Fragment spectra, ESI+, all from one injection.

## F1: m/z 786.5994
184.073 [999]
786.598 [215] C44H85NO8P+ (precursor)
604.549 [206]
387.932 [159]
185.081 [157] C9H13O4+
606.556 [154]
309.187 [145]
196.221 [143]
382.839 [143]
146.158 [136]
396.395 [136]
437.264 [133] C21H42O7P+
543.855 [133]
685.168 [129]
539.008 [122]
337.263 [119]
445.260 [119]
514.753 [119]
622.900 [119]
170.059 [117] C11H8NO+
281.183 [117]
782.992 [115]
634.499 [112]
267.259 [110]
430.106 [110]
671.114 [110]
331.039 [108]
563.745 [108]
Call: phosphatidylcholine; PC 36:2; C44H84NO8P; [M+H]+. Elutes at 6.3 min.

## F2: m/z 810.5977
184.074 [999]
498.252 [293]
299.164 [166] C19H23O3+
810.601 [159] C46H85NO8P+ (precursor)
626.517 [148]
384.942 [144]
676.708 [136]
300.366 [132]
466.102 [130]
107.961 [128]
314.329 [128]
433.328 [124] C27H45O4+
749.494 [122]
808.584 [122]
437.201 [120]
692.258 [120]
469.193 [114]
750.587 [112]
725.187 [108]
635.080 [106]
676.248 [106]
604.225 [100]
625.478 [100] C33H70O8P+
395.233 [98]
172.106 [96]
201.118 [96]
65.892 [92]
135.003 [92]
Call: phosphatidylcholine; PC 38:4; C46H84NO8P; [M+H]+. Elutes at 6.7 min.

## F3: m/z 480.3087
339.290 [999] C21H39O3+
340.289 [161]
341.295 [120]
135.116 [109] C10H15+
265.255 [98]
434.238 [86]
396.771 [76]
247.244 [75]
97.102 [68] C7H13+
137.131 [67] C10H17+
179.176 [67]
184.074 [64]
336.191 [64] C15H31NO5P+
216.062 [62] C5H15NO6P+
140.895 [61]
233.290 [60]
309.307 [56]
340.660 [56]
83.085 [54] C6H11+
115.037 [54]
160.921 [54]
206.813 [54]
314.276 [54]
383.318 [53]
163.148 [52] C12H19+
167.148 [52]
177.173 [52]
264.262 [52]
Call: Composition C23H47NO7P+; not identified further. Class: Glycerophospholipids. Estimated probability 0.99. Elutes at 6.7 min.

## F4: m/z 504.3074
461.265 [999] C21H43NaO7P+
341.306 [409] C21H41O3+
462.271 [254]
195.004 [179]
342.306 [176]
443.251 [135] C21H41NaO6P+
381.298 [133] C21H42NaO4+
504.306 [106] C23H48NNaO7P+ (precursor)
120.965 [103]
145.993 [91]
341.370 [68]
444.258 [66]
343.316 [55]
477.231 [53]
123.931 [51]
109.101 [50] C8H13+
85.099 [49]
152.113 [48]
141.160 [47]
238.053 [46]
176.972 [45]
269.196 [45]
308.942 [45]
367.337 [45]
197.007 [44]
95.087 [43]
97.100 [43] C7H13+
192.083 [43]
Call: Composition C23H48NNaO7P+; not identified further. Class: Glycerophospholipids. Estimated probability 1.00. Elutes at 7.3 min.

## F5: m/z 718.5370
184.073 [999]
575.507 [793]
577.520 [632] C37H69O4+
578.522 [495] C33H73NO4P+
576.501 [327]
151.146 [268]
185.078 [263]
265.253 [199] C18H33O+
239.238 [180] C16H31O+
109.030 [173]
131.027 [168]
531.259 [161]
574.924 [161]
576.568 [149] C38H74NO2+
577.597 [144]
658.368 [142]
105.089 [140]
135.111 [140]
204.086 [137] C8H14NO5+
341.210 [137]
161.133 [135] C12H17+
437.303 [135] C22H46O6P+
107.081 [133]
242.284 [130] C16H36N+
111.118 [128] C8H15+
137.131 [128] C10H17+
283.283 [128]
306.283 [128]
Call: Composition C39H77NO8P+; not identified further. Class: Glycerophospholipids. Estimated probability 0.95. Elutes at 7.7 min.

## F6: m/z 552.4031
264.268 [999] C18H34N+
411.381 [341] C26H51O3+
412.382 [309]
380.388 [191] C25H50NO+
282.278 [150] C18H36NO+
265.272 [149]
550.627 [137]
549.357 [120]
252.276 [112]
283.280 [105]
253.270 [103]
491.348 [103] C26H52O6P+
154.162 [101]
127.107 [100]
199.134 [100] C11H19O3+
163.114 [96]
177.110 [95]
205.118 [95]
181.193 [88] C13H25+
534.533 [88]
250.247 [86]
355.194 [86]
413.406 [86]
95.085 [85] C7H11+
299.350 [85]
349.868 [85]
311.284 [83]
311.330 [83] C21H43O+
Call: Lipid: LPE 23:0 (C28H58NO7P, [M+H]+). Elutes at 9.3 min.

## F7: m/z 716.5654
264.269 [999] C18H34N+
518.492 [433] C34H64NO2+
536.509 [244]
252.269 [188] C17H34N+
577.521 [165] C37H69O4+
265.270 [149]
184.074 [143]
519.494 [129]
506.493 [128] C33H64NO2+
266.273 [105]
579.531 [102] C37H71O4+
537.503 [94] C38H65O+
507.501 [91]
282.277 [73] C18H36NO+
575.510 [73]
508.501 [65]
444.346 [64]
520.511 [64] C34H66NO2+
272.256 [59] C16H34NO2+
253.276 [55]
239.250 [50]
699.558 [49]
698.557 [48] C40H76NO8+
339.290 [47]
605.550 [47] C39H73O4+
628.459 [46]
225.140 [43]
714.513 [43]
Call: Ion C40H78NO9+, likely [M+H]+ of C40H77NO9; structure open. Class: Sphingolipids. Estimated probability 0.95. Elutes at 10.6 min.

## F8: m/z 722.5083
184.073 [999]
666.478 [949] C38H69NO6P+
87.043 [797] C4H7O2+
577.527 [772]
578.517 [590]
265.272 [575]
175.132 [560] C9H19O3+
719.540 [500]
203.124 [474]
579.532 [469] C37H71O4+
587.556 [444]
520.496 [429]
159.143 [424]
127.042 [409]
383.341 [373]
578.633 [368]
627.582 [363]
188.100 [343]
134.112 [338]
233.175 [333] C12H25O4+
125.091 [328]
164.014 [323]
325.130 [323]
667.484 [323]
349.262 [313]
315.270 [308]
690.193 [308]
261.170 [303]
Call: The ion is best explained as C41H73NO7P+. Elutes at 10.7 min.

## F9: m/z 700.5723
184.073 [999]
264.269 [327] C18H34N+
265.271 [103]
252.270 [89] C17H34N+
185.077 [69]
521.509 [62] C38H65+
520.511 [54] C34H66NO2+
641.511 [54]
266.274 [52]
312.288 [49] C19H38NO2+
186.075 [47]
502.499 [43] C34H64NO+
335.219 [41] C20H31O4+
98.983 [40]
313.892 [37]
698.948 [37]
265.326 [36]
388.888 [36]
698.490 [36]
125.859 [35]
587.528 [35]
256.263 [34]
211.206 [34]
503.514 [34]
504.511 [34]
489.319 [33]
359.033 [33]
103.094 [32]
Call: hexosylceramide; HexCer 18:1;O2/16:0; C40H77NO8; [M+H]+. Elutes at 10.9 min.

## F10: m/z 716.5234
575.506 [999] C37H67O4+
577.523 [401]
576.505 [343] C33H71NO4P+
578.522 [222]
184.077 [181]
239.239 [148]
313.276 [143]
109.099 [123]
308.289 [117]
111.122 [97]
179.115 [93]
187.120 [93]
95.085 [89] C7H11+
576.601 [88]
322.980 [87]
237.220 [86] C16H29O+
337.284 [85] C18H42O3P+
120.968 [82] C2H2O4P+
96.092 [81]
184.052 [81]
263.243 [81]
263.290 [80]
305.156 [75]
353.323 [75]
367.329 [75]
481.558 [73]
99.080 [71] C6H11O+
135.116 [71] C10H15+
Call: Composition C39H75NO8P+; not identified further. Class: Glycerophospholipids. Estimated probability 0.99. Elutes at 13.1 min.

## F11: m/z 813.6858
184.071 [999]
633.391 [124]
240.233 [120] C15H30NO+
164.012 [114]
468.817 [111]
369.346 [103] C22H45N2O2+
586.713 [97]
613.026 [96]
680.689 [96] C44H90NO3+
535.822 [90]
627.586 [90]
693.648 [90]
702.614 [88] C41H85NO5P+
750.052 [84]
296.861 [82]
690.777 [82]
125.029 [81]
629.575 [81]
586.804 [79]
610.794 [77]
492.833 [75]
389.989 [73]
625.865 [73]
708.226 [73]
726.016 [73]
292.939 [71]
389.220 [69]
532.556 [69]
Call: Level 3: SM 42:2;O2 | C47H93N2O6P | [M+H]+. Elutes at 13.5 min.

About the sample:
Source given for the study: Homo sapiens
Acquired on: maXis
Preparation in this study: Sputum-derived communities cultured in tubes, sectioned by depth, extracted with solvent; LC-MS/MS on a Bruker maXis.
Material: sputum culture section
Treatment: tobramycin
Title: 3D WinCF Tubes
Keywords: cystic fibrosis
MassIVE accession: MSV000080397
